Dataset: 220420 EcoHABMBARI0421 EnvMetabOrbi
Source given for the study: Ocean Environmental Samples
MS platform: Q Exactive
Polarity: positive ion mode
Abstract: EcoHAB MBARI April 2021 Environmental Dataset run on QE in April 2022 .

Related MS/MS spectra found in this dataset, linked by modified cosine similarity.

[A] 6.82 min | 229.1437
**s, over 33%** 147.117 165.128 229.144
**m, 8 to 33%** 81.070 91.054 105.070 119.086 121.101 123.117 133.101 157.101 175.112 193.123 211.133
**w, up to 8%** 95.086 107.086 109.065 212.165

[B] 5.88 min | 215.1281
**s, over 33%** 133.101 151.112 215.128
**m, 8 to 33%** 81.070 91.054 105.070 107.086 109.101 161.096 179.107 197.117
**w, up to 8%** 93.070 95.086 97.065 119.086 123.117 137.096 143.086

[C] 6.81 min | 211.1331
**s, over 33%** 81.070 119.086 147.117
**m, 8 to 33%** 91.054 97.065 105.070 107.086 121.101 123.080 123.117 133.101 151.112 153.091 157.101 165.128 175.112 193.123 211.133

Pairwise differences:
B to A: +14.016, +CH2
C to A: +18.011, +H2O

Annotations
A: Level 3: C12H20O4 | [M+H]+ | FA 12:2;O2 or isomer.
B: Formula C11H18O4, ion [M+H]+. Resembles 2-Undecenedioic acid (O=C(O)C=CCCCCCCCC(=O)O) but not peak for peak; possibly an isomer.
C: Ion formula C12H19O3+; adduct and structure open.
